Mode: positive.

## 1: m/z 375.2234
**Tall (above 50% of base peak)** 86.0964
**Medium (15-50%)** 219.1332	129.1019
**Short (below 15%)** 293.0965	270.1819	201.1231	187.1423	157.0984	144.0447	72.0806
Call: Ion C16H31N4O6+, likely [M+H]+ of C16H30N4O6; structure open. Class: Polypeptides.
Assigned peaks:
86.0964 = C5H12N+
129.1019 = C6H13N2O+
201.1231 = C9H17N2O3+
219.1332 = C9H19N2O4+
Ranked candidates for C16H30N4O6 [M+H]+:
CC(C)CC(NC(=O)C(NC(=O)CN)C(C)C)C(=O)NC(CO)C(=O)O (in silico) 6%
CCC(C)C(NC(=O)C(NC(=O)CN)C(C)C)C(=O)NC(CO)C(=O)O (in silico) 4%
none of these 90%

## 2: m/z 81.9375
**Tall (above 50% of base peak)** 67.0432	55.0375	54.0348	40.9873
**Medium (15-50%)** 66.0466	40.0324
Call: Not annotated.

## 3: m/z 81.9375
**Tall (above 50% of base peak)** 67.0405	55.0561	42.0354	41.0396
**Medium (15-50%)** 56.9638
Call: No confident match or formula.

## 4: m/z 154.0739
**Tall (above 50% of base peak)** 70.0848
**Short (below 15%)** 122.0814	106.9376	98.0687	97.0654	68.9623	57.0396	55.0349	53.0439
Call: Unassigned.

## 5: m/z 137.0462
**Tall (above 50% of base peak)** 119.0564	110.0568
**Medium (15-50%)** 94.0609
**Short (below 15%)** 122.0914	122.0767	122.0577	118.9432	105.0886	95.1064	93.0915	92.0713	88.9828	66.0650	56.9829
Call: Not annotated.

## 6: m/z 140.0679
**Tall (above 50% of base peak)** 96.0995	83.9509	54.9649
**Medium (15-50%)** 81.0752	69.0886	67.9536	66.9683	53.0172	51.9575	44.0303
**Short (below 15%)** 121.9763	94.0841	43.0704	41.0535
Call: Not annotated.

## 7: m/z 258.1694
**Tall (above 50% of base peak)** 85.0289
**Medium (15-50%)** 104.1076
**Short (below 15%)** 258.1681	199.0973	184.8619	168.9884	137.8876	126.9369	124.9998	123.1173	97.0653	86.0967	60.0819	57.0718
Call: [M+H]+ of CAR 6:1, C13H23NO4 (rule-based lipid annotation). The chain is known only by its carbons and double bonds.
Assigned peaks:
85.0289 = C4H5O2+
86.0967 = C5H12N+
97.0653 = C6H9O+
104.1076 = C5H14NO+
258.1681 = C13H24NO4+ precursor

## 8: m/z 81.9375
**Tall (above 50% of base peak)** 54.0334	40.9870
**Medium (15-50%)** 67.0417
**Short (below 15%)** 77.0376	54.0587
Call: Unknown.

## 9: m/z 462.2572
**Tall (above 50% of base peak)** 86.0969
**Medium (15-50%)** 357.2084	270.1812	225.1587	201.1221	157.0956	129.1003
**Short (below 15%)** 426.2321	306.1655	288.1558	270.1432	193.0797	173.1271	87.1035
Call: Ion C19H36N5O8+, likely [M+H]+ of C19H35N5O8; structure open.
Assigned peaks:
86.0969 = C5H12N+
201.1221 = C9H17N2O3+
225.1587 = C12H21N2O2+
270.1432 = C12H20N3O4+
270.1812 = C13H24N3O3+
306.1655 = C12H24N3O6+
426.2321 = C19H32N5O6+ (2 H2O lost)

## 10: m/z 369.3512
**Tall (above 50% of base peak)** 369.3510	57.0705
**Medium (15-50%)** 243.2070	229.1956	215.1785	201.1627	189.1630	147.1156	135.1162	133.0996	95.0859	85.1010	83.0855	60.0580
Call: The ion is C27H45+. Class: Steroids and steroid derivatives.
Assigned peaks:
57.0705 = C4H9+
83.0855 = C6H11+
85.1010 = C6H13+
95.0859 = C7H11+
135.1162 = C10H15+
147.1156 = C11H15+
189.1630 = C14H21+
201.1627 = C15H21+
215.1785 = C16H23+
369.3510 = C27H45+ precursor

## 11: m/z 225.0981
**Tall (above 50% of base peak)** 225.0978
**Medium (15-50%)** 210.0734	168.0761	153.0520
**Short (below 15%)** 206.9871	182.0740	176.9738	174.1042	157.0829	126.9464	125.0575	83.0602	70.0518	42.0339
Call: Ion C9H13N4O3+, likely [M+H]+ of C9H12N4O3; structure open. Class: Imidazopyrimidines.
Assigned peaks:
42.0339 = C2H4N+
83.0602 = C4H7N2+
153.0520 = C6H7N3O2+•
168.0761 = C7H10N3O2+ (C2H3NO lost)
210.0734 = C8H10N4O3+•
225.0978 = C9H13N4O3+ precursor
Ranked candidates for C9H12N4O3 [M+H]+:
Theacrine, Cn1c(=O)c2c(n(C)c1=O)n(C)c(=O)n2C 46%
none of these 54%

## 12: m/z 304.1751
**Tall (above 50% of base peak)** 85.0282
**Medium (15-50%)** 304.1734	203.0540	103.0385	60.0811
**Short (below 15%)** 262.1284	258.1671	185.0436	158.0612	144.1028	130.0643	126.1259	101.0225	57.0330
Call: acylcarnitine; CAR 7:1;O2; C14H25NO6; [M+H]+.
Assigned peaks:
60.0811 = C3H10N+
85.0282 = C4H5O2+
101.0225 = C4H5O3+
103.0385 = C4H7O3+
130.0643 = C9H8N+
203.0540 = C8H11O6+
262.1284 = C11H20NO6+ (C3H6 lost)
304.1734 = C14H26NO6+ precursor

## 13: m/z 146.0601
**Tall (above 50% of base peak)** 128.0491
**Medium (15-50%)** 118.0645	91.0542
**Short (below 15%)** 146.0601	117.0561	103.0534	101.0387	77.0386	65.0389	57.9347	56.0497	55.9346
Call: The ion is C9H8NO+. Class: Isoquinolines and derivatives.
Assigned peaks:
77.0386 = C6H5+ (C3H3NO lost)
91.0542 = C7H7+ (C2HNO lost)
101.0387 = C8H5+ (CH3NO lost)
103.0534 = C8H7+ (HNCO lost)
118.0645 = C8H8N+ (CO lost)
128.0491 = C9H6N+ (H2O lost)
146.0601 = C9H8NO+ precursor

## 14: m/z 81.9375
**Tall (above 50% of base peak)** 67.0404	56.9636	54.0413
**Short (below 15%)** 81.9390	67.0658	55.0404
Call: Unassigned.

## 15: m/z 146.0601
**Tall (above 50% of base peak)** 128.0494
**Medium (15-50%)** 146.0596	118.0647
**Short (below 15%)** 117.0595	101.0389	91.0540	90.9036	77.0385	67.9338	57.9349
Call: The ion is C9H8NO+. Class: Isoquinolines and derivatives.
Assigned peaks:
77.0385 = C6H5+ (C3H3NO lost)
91.0540 = C7H7+ (C2HNO lost)
101.0389 = C8H5+ (CH3NO lost)
118.0647 = C8H8N+ (CO lost)
128.0494 = C9H6N+ (H2O lost)
146.0596 = C9H8NO+ precursor

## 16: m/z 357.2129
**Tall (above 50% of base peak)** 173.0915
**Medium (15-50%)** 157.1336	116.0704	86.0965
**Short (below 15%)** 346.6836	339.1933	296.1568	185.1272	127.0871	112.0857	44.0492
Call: Ion C16H29N4O5+, likely [M+H]+ of C16H28N4O5; structure open. Class: Polypeptides.
Assigned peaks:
86.0965 = C5H12N+
116.0704 = C5H10NO2+
157.1336 = C8H17N2O+
173.0915 = C7H13N2O3+
185.1272 = C9H17N2O2+
Ranked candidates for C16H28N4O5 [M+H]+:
CC(C)CC(NC(=O)C(C)N)C(=O)NCC(=O)N1CCCC1C(=O)O (in silico) 10%
none of these 90%

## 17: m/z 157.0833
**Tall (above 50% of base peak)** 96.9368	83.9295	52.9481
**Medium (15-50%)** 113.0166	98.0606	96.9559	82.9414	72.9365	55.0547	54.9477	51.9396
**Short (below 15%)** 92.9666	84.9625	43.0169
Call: Unassigned.

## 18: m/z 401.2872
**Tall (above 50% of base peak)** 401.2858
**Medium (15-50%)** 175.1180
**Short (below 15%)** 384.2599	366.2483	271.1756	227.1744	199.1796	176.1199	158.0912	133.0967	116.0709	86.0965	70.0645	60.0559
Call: [M+H]+ of C18H36N6O4: isoleucylleucylarginine, CCC(C)C(N)C(=O)NC(CC(C)C)C(=O)NC(CCCN=C(N)N)C(=O)O, or an isomer much like it. Class: Polypeptides.
Assigned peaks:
70.0645 = C4H8N+
86.0965 = C5H12N+
133.0967 = C5H13N2O2+
158.0912 = C6H12N3O2+
175.1180 = C6H15N4O2+
199.1796 = C11H23N2O+
227.1744 = C12H23N2O2+
271.1756 = C12H23N4O3+
366.2483 = C18H32N5O3+ (H2O + NH3 lost)
384.2599 = C18H34N5O4+ (NH3 lost)
401.2858 = C18H37N6O4+ precursor
Ranked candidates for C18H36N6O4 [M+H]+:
leucylleucylarginine, CC(C)CC(N)C(=O)NC(CC(C)C)C(=O)NC(CCCN=C(N)N)C(=O)O 30%
isoleucylleucylarginine, CCC(C)C(N)C(=O)NC(CC(C)C)C(=O)NC(CCCN=C(N)N)C(=O)O 4%
leucylisoleucylarginine, CCC(C)C(NC(=O)C(N)CC(C)C)C(=O)NC(CCCN=C(N)N)C(=O)O 3%
none of these 63%

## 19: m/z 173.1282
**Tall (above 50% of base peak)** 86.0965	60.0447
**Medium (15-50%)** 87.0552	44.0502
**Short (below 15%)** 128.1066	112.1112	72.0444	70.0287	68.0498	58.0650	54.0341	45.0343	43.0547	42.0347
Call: The ion is C8H17N2O2+.
Assigned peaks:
42.0347 = C2H4N+
43.0547 = C3H7+
44.0502 = C2H6N+
45.0343 = C2H5O+
54.0341 = C3H4N+
60.0447 = C2H6NO+
70.0287 = C3H4NO+
72.0444 = C3H6NO+
86.0965 = C5H12N+ (C3H5NO2 lost)
87.0552 = C3H7N2O+ (C5H10O lost)
112.1112 = C7H14N+ (CH3NO2 lost)
128.1066 = C7H14NO+ (CH3NO lost)

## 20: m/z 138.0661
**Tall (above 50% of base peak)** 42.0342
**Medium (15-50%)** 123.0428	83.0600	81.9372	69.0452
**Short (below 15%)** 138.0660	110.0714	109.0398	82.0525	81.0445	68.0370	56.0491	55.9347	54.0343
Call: Ion C6H8N3O+, likely [M+H]+ of C6H7N3O; structure open.
Assigned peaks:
42.0342 = C2H4N+ (C4H4N2O lost)
54.0343 = C3H4N+ (C3H4N2O lost)
56.0491 = C3H6N+ (C3H2N2O lost)
69.0452 = C3H5N2+ (C3H3NO lost)
81.0445 = C4H5N2+ (C2H3NO lost)
83.0600 = C4H7N2+ (C2HNO lost)
109.0398 = C5H5N2O+ (CH3N lost)
110.0714 = C5H8N3+ (CO lost)
123.0428 = C5H5N3O+•
138.0660 = C6H8N3O+ precursor

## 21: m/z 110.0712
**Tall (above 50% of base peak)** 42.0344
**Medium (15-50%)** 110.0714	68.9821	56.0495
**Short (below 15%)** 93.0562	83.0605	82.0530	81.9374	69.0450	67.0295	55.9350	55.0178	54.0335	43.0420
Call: Ion C5H8N3+, likely [M+H]+ of C5H7N3; structure open.
Assigned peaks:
42.0344 = C2H4N+ (C3H4N2 lost)
56.0495 = C3H6N+ (C2H2N2 lost)
67.0295 = C3H3N2+ (C2H5N lost)
69.0450 = C3H5N2+ (C2H3N lost)
83.0605 = C4H7N2+ (HCN lost)
110.0714 = C5H8N3+ precursor

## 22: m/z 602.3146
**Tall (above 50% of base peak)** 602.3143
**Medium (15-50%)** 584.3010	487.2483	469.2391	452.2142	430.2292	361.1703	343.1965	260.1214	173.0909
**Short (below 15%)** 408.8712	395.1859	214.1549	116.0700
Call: Ion C25H44N7O10+, likely [M+H]+ of C25H43N7O10; structure open. Class: Carboxylic acids and derivatives.
Assigned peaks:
116.0700 = C5H10NO2+
173.0909 = C7H13N2O3+
214.1549 = C10H20N3O2+
260.1214 = C8H16N6O4+•
361.1703 = C14H25N4O7+
430.2292 = C18H32N5O7+
469.2391 = C20H33N6O7+
487.2483 = C20H35N6O8+
584.3010 = C25H42N7O9+ (H2O lost)
602.3143 = C25H44N7O10+ precursor

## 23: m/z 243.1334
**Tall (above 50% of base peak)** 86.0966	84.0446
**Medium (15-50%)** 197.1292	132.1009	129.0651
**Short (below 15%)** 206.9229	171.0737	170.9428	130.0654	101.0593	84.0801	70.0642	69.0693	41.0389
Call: The ion is C11H19N2O4+. Class: Carboxylic acids and derivatives.
Assigned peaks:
69.0693 = C5H9+
70.0642 = C4H8N+
84.0446 = C4H6NO+
84.0801 = C5H10N+
86.0966 = C5H12N+
101.0593 = C5H9O2+
129.0651 = C5H9N2O2+
132.1009 = C6H14NO2+

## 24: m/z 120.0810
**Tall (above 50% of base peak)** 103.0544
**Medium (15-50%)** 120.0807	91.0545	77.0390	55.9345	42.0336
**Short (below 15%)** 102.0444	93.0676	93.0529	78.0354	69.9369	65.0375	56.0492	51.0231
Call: The ion is C8H10N+.
Assigned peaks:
42.0336 = C2H4N+ (C6H6 lost)
51.0231 = C4H3+ (C4H7N lost)
65.0375 = C5H5+ (C3H5N lost)
77.0390 = C6H5+ (C2H5N lost)
91.0545 = C7H7+ (CH3N lost)
103.0544 = C8H7+ (NH3 lost)
120.0807 = C8H10N+ precursor

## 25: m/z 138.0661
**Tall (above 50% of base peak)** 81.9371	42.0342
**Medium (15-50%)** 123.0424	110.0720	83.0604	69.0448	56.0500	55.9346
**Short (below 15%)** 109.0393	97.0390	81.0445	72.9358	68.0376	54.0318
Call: Ion C6H8N3O+, likely [M+H]+ of C6H7N3O; structure open.
Assigned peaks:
42.0342 = C2H4N+ (C4H4N2O lost)
56.0500 = C3H6N+ (C3H2N2O lost)
69.0448 = C3H5N2+ (C3H3NO lost)
81.0445 = C4H5N2+ (C2H3NO lost)
83.0604 = C4H7N2+ (C2HNO lost)
97.0390 = C4H5N2O+ (C2H3N lost)
109.0393 = C5H5N2O+ (CH3N lost)
110.0720 = C5H8N3+ (CO lost)
123.0424 = C5H5N3O+•

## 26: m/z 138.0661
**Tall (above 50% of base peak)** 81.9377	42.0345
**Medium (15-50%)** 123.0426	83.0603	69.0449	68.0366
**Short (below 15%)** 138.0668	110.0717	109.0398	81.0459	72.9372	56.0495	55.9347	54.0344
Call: Ion C6H8N3O+, likely [M+H]+ of C6H7N3O; structure open.
Assigned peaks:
42.0345 = C2H4N+ (C4H4N2O lost)
54.0344 = C3H4N+ (C3H4N2O lost)
56.0495 = C3H6N+ (C3H2N2O lost)
69.0449 = C3H5N2+ (C3H3NO lost)
83.0603 = C4H7N2+ (C2HNO lost)
109.0398 = C5H5N2O+ (CH3N lost)
110.0717 = C5H8N3+ (CO lost)
123.0426 = C5H5N3O+•
138.0668 = C6H8N3O+ precursor

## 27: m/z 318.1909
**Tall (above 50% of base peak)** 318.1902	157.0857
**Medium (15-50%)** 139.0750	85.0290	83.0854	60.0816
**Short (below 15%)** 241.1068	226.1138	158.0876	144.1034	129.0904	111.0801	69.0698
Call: Lipid: CAR 8:1;O2 (C15H27NO6, [M+H]+).
Assigned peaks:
60.0816 = C3H10N+
83.0854 = C6H11+
85.0290 = C4H5O2+
111.0801 = C7H11O+
129.0904 = C7H13O2+
139.0750 = C8H11O2+
157.0857 = C8H13O3+
241.1068 = C12H17O5+ (C3H11NO lost)
318.1902 = C15H28NO6+ precursor

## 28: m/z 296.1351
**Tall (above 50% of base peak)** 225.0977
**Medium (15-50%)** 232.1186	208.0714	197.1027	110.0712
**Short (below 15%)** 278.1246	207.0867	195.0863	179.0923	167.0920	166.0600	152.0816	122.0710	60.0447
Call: Ion formula probably C12H18N5O4+.
Assigned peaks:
60.0447 = C2H6NO+
110.0712 = C5H8N3+
122.0710 = C6H8N3+
152.0816 = C7H10N3O+
166.0600 = C7H8N3O2+
167.0920 = C7H11N4O+
179.0923 = C8H11N4O+
195.0863 = C8H11N4O2+
197.1027 = C8H13N4O2+ (C4H5NO2 lost)
207.0867 = C9H11N4O2+ (C3H7NO2 lost)
208.0714 = C9H10N3O3+ (C3H8N2O lost)
225.0977 = C9H13N4O3+ (C3H5NO lost)
232.1186 = C11H14N5O+ (CH2O2 + H2O lost)
278.1246 = C12H16N5O3+ (H2O lost)

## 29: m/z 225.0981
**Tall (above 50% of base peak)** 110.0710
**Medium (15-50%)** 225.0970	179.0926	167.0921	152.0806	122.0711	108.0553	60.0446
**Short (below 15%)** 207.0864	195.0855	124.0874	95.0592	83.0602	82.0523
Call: Ion C9H13N4O3+, likely [M+H]+ of C9H12N4O3; structure open. Class: Carboxylic acids and derivatives.
Assigned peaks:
60.0446 = C2H6NO+
83.0602 = C4H7N2+
95.0592 = C5H7N2+
108.0553 = C5H6N3+
110.0710 = C5H8N3+
122.0711 = C6H8N3+
124.0874 = C6H10N3+
152.0806 = C7H10N3O+ (C2H3NO2 lost)
167.0921 = C7H11N4O+ (C2H2O2 lost)
179.0926 = C8H11N4O+ (CH2O2 lost)
207.0864 = C9H11N4O2+ (H2O lost)
225.0970 = C9H13N4O3+ precursor
Ranked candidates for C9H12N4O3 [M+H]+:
O=C1NC(Cc2cnc[nH]2)C(=O)NC1CO (in silico) 13%
none of these 87%

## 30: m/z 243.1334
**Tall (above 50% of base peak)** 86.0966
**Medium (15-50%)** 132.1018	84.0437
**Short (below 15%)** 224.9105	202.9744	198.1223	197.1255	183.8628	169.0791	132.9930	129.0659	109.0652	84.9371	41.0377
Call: The ion is C11H19N2O4+. Class: Carboxylic acids and derivatives.
Assigned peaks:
84.0437 = C4H6NO+
86.0966 = C5H12N+
132.1018 = C6H14NO2+

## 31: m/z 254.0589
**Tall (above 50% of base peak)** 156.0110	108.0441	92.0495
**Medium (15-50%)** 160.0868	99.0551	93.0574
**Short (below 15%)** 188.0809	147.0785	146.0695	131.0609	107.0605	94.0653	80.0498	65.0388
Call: Ion C10H12N3O3S+, likely [M+H]+ of C10H11N3O3S; structure open. Class: Benzene and substituted derivatives.
Assigned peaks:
65.0388 = C5H5+
92.0495 = C6H6N+
93.0574 = C6H7N+•
99.0551 = C4H7N2O+
108.0441 = C6H6NO+
147.0785 = C8H9N3+•
156.0110 = C6H6NO2S+ (C4H6N2O lost)
160.0868 = C9H10N3+ (CH2O3S lost)
188.0809 = C10H10N3O+ (H2O2S lost)

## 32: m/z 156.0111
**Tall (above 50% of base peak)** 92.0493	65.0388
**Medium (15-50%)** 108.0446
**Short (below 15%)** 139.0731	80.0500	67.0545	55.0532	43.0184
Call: The ion is C6H6NO2S+. Class: Benzene and substituted derivatives.
Assigned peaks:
65.0388 = C5H5+ (CHNO2S lost)
80.0500 = C5H6N+ (CO2S lost)
92.0493 = C6H6N+ (O2S lost)
108.0446 = C6H6NO+ (OS lost)

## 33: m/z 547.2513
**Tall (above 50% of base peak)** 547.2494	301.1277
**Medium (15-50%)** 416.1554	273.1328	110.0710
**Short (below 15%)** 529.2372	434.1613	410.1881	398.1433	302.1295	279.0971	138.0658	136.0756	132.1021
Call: Ion C25H35N6O8+, likely [M+H]+ of C25H34N6O8; structure open. Class: Polypeptides.
Assigned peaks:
110.0710 = C5H8N3+
132.1021 = C6H14NO2+
136.0756 = C8H10NO+
138.0658 = C6H8N3O+
398.1433 = C19H20N5O5+
416.1554 = C19H22N5O6+
529.2372 = C25H33N6O7+ (H2O lost)
547.2494 = C25H35N6O8+ precursor
Ranked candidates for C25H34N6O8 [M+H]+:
CCC(C)C(NC(=O)C(CC(=O)O)NC(=O)C(Cc1ccc(O)cc1)NC(=O)C(N)Cc1cnc[nH]1)C(=O)O (in silico) 11%
CC(C)CC(NC(=O)C(CC(=O)O)NC(=O)C(Cc1ccc(O)cc1)NC(=O)C(N)Cc1cnc[nH]1)C(=O)O (in silico) 10%
none of these 79%

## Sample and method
Organism: Homo sapiens
Instrument: 6545 Q-TOF LC/MS
Study: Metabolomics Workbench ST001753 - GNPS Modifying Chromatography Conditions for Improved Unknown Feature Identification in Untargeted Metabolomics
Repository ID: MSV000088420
